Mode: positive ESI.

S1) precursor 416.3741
strong (>30%): 399.3473 [C24H47O4+ (NH3 lost)]
medium (5-30%): 111.0443 [C6H7O2+] 115.0739 129.0537 [C6H9O3+] 143.0696 [C7H11O3+] 367.3197 [C23H43O3+ (CH7NO lost)]
weak (<5%): 55.0559 88.1122 101.0598 [C5H9O2+] 125.0650 255.1991 299.1665 381.3300 381.3484 381.3708 398.2828 399.2617
Result: C24H50NO4+; most likely C24H46O4 as [M+NH4]+. No structure assigned. Class: Fatty Acyls. Observed at 5.4 min.
Candidates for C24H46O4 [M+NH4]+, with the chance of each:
- 6-O-heptadecyl 1-O-methyl hexanedioate, CCCCCCCCCCCCCCCCCOC(=O)CCCCC(=O)OC (38%)
- 6-octadecoxy-6-oxohexanoic acid, CCCCCCCCCCCCCCCCCCOC(=O)CCCCC(=O)O (3%)
- none of these (59%)

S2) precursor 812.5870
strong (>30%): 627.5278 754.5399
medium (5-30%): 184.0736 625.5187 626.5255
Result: Not annotated. Observed at 5.5 min.

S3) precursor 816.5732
strong (>30%): 339.2882 [C21H39O3+] 363.2876 [C23H39O3+] 627.5251 799.5458 [C44H80O10P+ (NH3 lost)] 816.5788 [C44H83NO10P+ (precursor)]
medium (5-30%): 184.0748 [C12H10NO+] 313.2737 [C19H37O3+] 389.3019 600.5045 626.5193 758.5628 781.5363 [C44H78O9P+ (H2O + NH3 lost)]
weak (<5%): 599.5020 [C39H67O4+] 625.5159 625.5391 757.5746 [C43H82O8P+ (CHNO2 lost)] 763.5319 [C44H76O8P+ (2 H2O + NH3 lost)] 781.5674
Result: C44H83NO10P+; most likely C44H79O10P as [M+NH4]+. No structure assigned. Class: Glycerophospholipids. Observed at 5.6 min.

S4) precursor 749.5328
strong (>30%): 313.2734 [C19H37O3+] 339.2890 [C21H39O3+] 749.5323 [C40H78O10P+ (precursor)]
medium (5-30%): 564.5069 577.5208 [C37H69O4+] 713.5193 731.5235 [C40H76O9P+ (H2O lost)]
weak (<5%): 184.0740 563.5004 691.5612 713.5487
Result: C40H78O10P+; most likely C40H77O10P as [M+H]+. No structure assigned. Class: Glycerophospholipids. Observed at 5.6 min.

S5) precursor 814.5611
strong (>30%): 184.0728 [C5H15NO4P+] 625.5190 756.5515 [C42H79NO8P+ (C2H2O2 lost)]
medium (5-30%): 339.2901 [C21H39O3+] 457.2000 [C22H34O8P+] 458.2053 476.2269 629.5448 797.5446
weak (<5%): 475.2247 797.5139
Result: The ion is C44H81NO10P+. Class: Glycerophospholipids. Observed at 5.6 min.

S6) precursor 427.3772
strong (>30%): 185.1163 [C10H17O3+] 427.3760 [C26H51O4+ (precursor)]
medium (5-30%): 121.1022 [C9H13+] 139.1122 [C9H15O+] 297.2411 [C18H33O3+] 315.2545 [C18H35O4+] 410.3989
weak (<5%): 71.0888 97.0667 97.1000 149.0924 155.0763 326.1440 382.4107 392.3843 409.3665 [C26H49O3+ (H2O lost)]
Result: C26H51O4+; most likely C26H50O4 as [M+H]+. No structure assigned. Class: Fatty Acyls. Observed at 5.6 min.
Candidates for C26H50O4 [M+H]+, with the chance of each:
- Dioctyl sebacate, CCCCCCCCOC(=O)CCCCCCCCC(=O)OCCCCCCCC (30%)
- bis (2ethylhexyl) sebacate, CCCCC(CC)COC(=O)CCCCCCCCC(=O)OCC(CC)CCCC (14%)
- bis(6-methylheptyl) decanedioate, CC(C)CCCCCOC(=O)CCCCCCCCC(=O)OCCCCCC(C)C (4%)
- none of these (52%)

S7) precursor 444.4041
strong (>30%): 185.1161 [C10H17O3+] 427.3816
medium (5-30%): 121.1002 [C9H13+] 139.1111 [C9H15O+] 297.2445 315.2542 [C18H35O4+] 444.4092 [C26H54NO4+ (precursor)]
weak (<5%): 71.0869 203.1254 297.2802 395.3548 409.3700
Result: C26H54NO4+; most likely C26H50O4 as [M+NH4]+. No structure assigned. Class: Fatty Acyls. Observed at 5.6 min.
Candidates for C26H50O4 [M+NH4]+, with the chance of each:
- Dioctyl sebacate, CCCCCCCCOC(=O)CCCCCCCCC(=O)OCCCCCCCC (30%)
- bis (2ethylhexyl) sebacate, CCCCC(CC)COC(=O)CCCCCCCCC(=O)OCC(CC)CCCC (9%)
- bis(6-methylheptyl) decanedioate, CC(C)CCCCCOC(=O)CCCCCCCCC(=O)OCCCCCC(C)C (7%)
- none of these (54%)

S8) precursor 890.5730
strong (>30%): 613.5177 [C40H69O4+]
medium (5-30%): 832.5710 [C44H83NO11P+ (C2H2O2 lost)] 873.5508 [C46H82O13P+ (NH3 lost)]
weak (<5%): 184.0699 327.2881 [C20H39O3+] 611.5326 612.5441
Result: The ion is C46H85NO13P+. Class: Glycerophospholipids. Observed at 5.7 min.

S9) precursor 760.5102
strong (>30%): 575.5031 [C37H67O4+] 760.5173 [C40H75NO10P+ (precursor)]
medium (5-30%): 184.0727
weak (<5%): 619.5338
Result: phosphatidylserine; PS 34:2; C40H74NO10P; [M+H]+. Only the total of carbons and double bonds is known. Observed at 5.9 min.

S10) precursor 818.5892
strong (>30%): 339.2891 [C21H39O3+] 365.3032 [C23H41O3+] 818.5830 [C44H85NO10P+ (precursor)]
medium (5-30%): 184.0743 [C5H15NO4P+] 783.5643 801.5587
weak (<5%): 313.2796 337.2731 367.3185 577.5199 629.5445 633.5795 765.5547 815.9573
Result: C44H81O10P, [M+NH4]+: BMP 18:1_20:2 or an isomer (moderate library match). (bis(monoacylglycero)phosphate (or its isomer PG)). Observed at 5.9 min.

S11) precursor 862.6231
strong (>30%): 520.5078 [C34H66NO2+] 603.5331 [C39H71O4+] 844.6153 [C46H86NO12+ (H2O lost)] 862.6161 [C46H88NO13+ (precursor)]
medium (5-30%): 264.2689 [C18H34N+] 502.4899 538.5170 [C34H68NO3+] 677.5432
weak (<5%): 282.2784 339.2904 [C21H39O3+] 577.5243 677.5674 [C42H77O6+] 682.5626 802.4756 803.5350
Result: Formula C46H87NO13 ([M+H]+), rings plus double bonds: 4. No structure assigned. Observed at 5.9 min.

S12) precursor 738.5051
strong (>30%): 597.4880 [C39H65O4+] 738.5081 [C41H73NO8P+ (precursor)]
medium (5-30%): 313.2750 [C19H37O3+]
Result: The ion is C41H73NO8P+. Class: Glycerophospholipids. Observed at 5.9 min.

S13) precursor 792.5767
strong (>30%): 603.5358 [C39H71O4+]
medium (5-30%): 184.0734 734.5603 775.5488 [C42H80O10P+ (NH3 lost)]
weak (<5%): 339.2896
Result: Level 3: PG 36:2 | C42H79O10P | [M+NH4]+. Observed at 6.1 min.

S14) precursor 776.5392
strong (>30%): 591.5355 [C38H71O4+]
medium (5-30%): 184.0734 185.0780 186.0773 577.5205 [C37H69O4+]
weak (<5%): 604.5433 718.5966
Result: Fragments are those of a phosphatidylserine. Mass fits PS 35:1, C41H78NO10P, as [M+H]+. Observed at 6.1 min.

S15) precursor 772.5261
strong (>30%): 772.5339 [C45H75NO7P+ (precursor)]
medium (5-30%): 184.0731 [C5H15NO4P+] 385.2745 [C25H37O3+] 388.2623 631.5084 [C43H67O3+]
weak (<5%): 185.0755 361.2710 383.2567 412.2632 508.2812 [C27H43NO6P+] 623.5034 720.5626 754.5237
Result: Precursor ion composition C45H75NO7P+; no structure assigned. Observed at 6.2 min.

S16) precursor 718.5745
strong (>30%): 184.0732 [C5H15NO4P+] 718.5740 [C40H81NO7P+ (precursor)]
medium (5-30%): 538.5792 556.5913 577.5115
weak (<5%): 86.0976 125.0005 [C2H6O4P+] 575.5060 [C37H67O4+] 576.5090 [C33H71NO4P+] 700.5886 716.2843
Result: ether phosphatidylcholine; PC O-32:1; C40H80NO7P; [M+H]+. Observed at 6.4 min.

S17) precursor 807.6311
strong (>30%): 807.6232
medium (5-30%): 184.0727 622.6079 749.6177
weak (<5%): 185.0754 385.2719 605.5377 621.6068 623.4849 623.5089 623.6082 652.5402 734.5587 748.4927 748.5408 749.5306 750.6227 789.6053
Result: Not annotated. Observed at 6.5 min.

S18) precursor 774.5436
strong (>30%): 385.2738 774.5443 [C45H77NO7P+ (precursor)]
medium (5-30%): 184.0727 [C5H15NO4P+] 390.2766 633.5239 [C43H69O3+]
weak (<5%): 292.2996 508.2806 [C27H43NO6P+] 756.5327 [C45H75NO6P+ (H2O lost)]
Result: The ion is C45H77NO7P+. Class: Glycerophospholipids. Observed at 6.6 min.

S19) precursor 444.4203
strong (>30%): 135.1167 [C10H15+] 191.1793 [C14H23+] 409.3832 [C30H49+ (H2O + NH3 lost)] 444.4210 [C30H54NO+ (precursor)]
medium (5-30%): 81.0711 95.0862 [C7H11+] 107.0857 [C8H11+] 109.1015 [C8H13+] 121.1012 [C9H13+] 123.1170 [C9H15+] 137.1319 [C10H17+] 149.1321 [C11H17+] 161.1321 [C12H17+] 163.1479 [C12H19+] 177.1633 [C13H21+] 189.1635 [C14H21+] 203.1795 [C15H23+] 427.3945 [C30H51O+ (NH3 lost)]
Result: C30H54NO+; most likely C30H50O as [M+NH4]+. No structure assigned. Class: Prenol lipids. Observed at 6.7 min.

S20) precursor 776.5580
strong (>30%): 184.0731 [C5H15NO4P+] 387.2903 [C25H39O3+] 390.2777 635.5383
medium (5-30%): 388.2607 389.3064 [C25H41O3+] 510.3004 [C27H45NO6P+] 591.5394
weak (<5%): 292.2988 305.2849 386.2806 577.5228 758.5520 [C45H77NO6P+ (H2O lost)]
Result: The ion is C45H79NO7P+. Class: Glycerophospholipids. Observed at 6.7 min.

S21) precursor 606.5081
strong (>30%): 285.2414 [C17H33O3+] 589.4796 [C37H65O5+ (NH3 lost)]
medium (5-30%): 203.1783 [C15H23+] 269.2239 287.2373 [C20H31O+] 339.2863 361.2740 [C23H37O3+] 571.4692 [C37H63O4+ (H2O + NH3 lost)]
weak (<5%): 79.0623 93.0751 133.1028 147.1234 171.1157 177.1613 185.1350 211.2048 259.2347 307.2201
Result: diacylglycerol; DG 14:0_20:4; C37H64O5; [M+NH4]+. Double-bond positions are not determined. Observed at 6.9 min.

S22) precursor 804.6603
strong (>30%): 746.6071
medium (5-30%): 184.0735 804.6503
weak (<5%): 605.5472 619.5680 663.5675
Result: No confident match or formula. Observed at 7.0 min.

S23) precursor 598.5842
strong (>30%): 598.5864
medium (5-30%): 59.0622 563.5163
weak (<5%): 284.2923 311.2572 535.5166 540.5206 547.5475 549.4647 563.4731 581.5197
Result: Not annotated. Observed at 7.0 min.

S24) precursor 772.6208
strong (>30%): 772.6202 [C44H87NO7P+ (precursor)]
medium (5-30%): 184.0728 [C5H15NO4P+]
weak (<5%): 86.0972 125.0000 [C2H6O4P+] 508.3760 [C26H55NO6P+] 589.5536 631.5536 770.1594
Result: ether phosphatidylcholine; PC O-36:2; C44H86NO7P; [M+H]+. Observed at 7.0 min.

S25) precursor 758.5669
strong (>30%): 617.5502 [C40H73O4+]
medium (5-30%): 184.0724 [C5H15NO4P+]
Result: The ion is C42H81NO8P+. Class: Glycerophospholipids. Observed at 7.1 min.

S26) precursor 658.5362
strong (>30%): 339.2902 [C21H39O3+] 641.5143 [C41H69O5+ (NH3 lost)] 658.5432 [C41H72NO5+ (precursor)]
medium (5-30%): 267.2117 [C20H27+] 285.2192 337.2733 [C21H37O3+] 359.2589 [C23H35O3+] 623.5041 [C41H67O4+ (H2O + NH3 lost)]
weak (<5%): 135.1160 159.1146 173.1325 187.1458 201.1624 [C15H21+] 211.1554 247.2411 287.2405 311.2570 361.2697
Result: Tentative composition C41H72NO5+. Observed at 7.2 min.

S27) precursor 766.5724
strong (>30%): 389.3053 [C25H41O3+] 766.5734 [C44H81NO7P+ (precursor)]
medium (5-30%): 378.2769 625.5511
weak (<5%): 184.0726 280.2992 293.2836 377.3045 [C24H41O3+] 403.3193 512.3169 [C27H47NO6P+] 581.5421 611.5316 748.5668 [C44H79NO6P+ (H2O lost)]
Result: The ion is C44H81NO7P+. Class: Glycerophospholipids. Observed at 7.3 min.

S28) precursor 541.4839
strong (>30%): 285.2442 [C17H33O3+] 313.2728 [C19H37O3+] 523.4734 [C33H63O4+ (H2O lost)]
weak (<5%): 524.4792
Result: C33H65O5+; most likely C33H64O5 as [M+H]+. No structure assigned. Class: Glycerolipids. Observed at 7.3 min.

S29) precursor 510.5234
strong (>30%): 254.2836 [C17H36N+] 492.5123 [C33H66NO+ (H2O lost)] 510.5246 [C33H68NO2+ (precursor)]
medium (5-30%): 272.2939 [C17H38NO+]
weak (<5%): 256.2633 [C16H34NO+] 493.5007 [C33H65O2+ (NH3 lost)]
Result: C33H68NO2+; most likely C33H67NO2 as [M+H]+. No structure assigned. Observed at 7.4 min.
Candidates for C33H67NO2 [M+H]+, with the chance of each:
- N-[(2R)-2-hydroxyheptadecyl]hexadecanamide, CCCCCCCCCCCCCCCC(=O)NCC(O)CCCCCCCCCCCCCCC (18%)
- CCCCCCCCCCCCCCCC(=O)NC(C)C(O)CCCCCCCCCCCCCC (in silico) (10%)
- none of these (72%)

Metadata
Organism: Mus musculus
Sample metadata: material: macrophages; treatment: palmitate + oleate; method: QTOF positive mode; genotype: RAGE knockout
Data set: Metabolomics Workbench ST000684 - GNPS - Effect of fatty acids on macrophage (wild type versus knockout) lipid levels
Tags: Metabolomics Workbench, ST000684, MS analysis
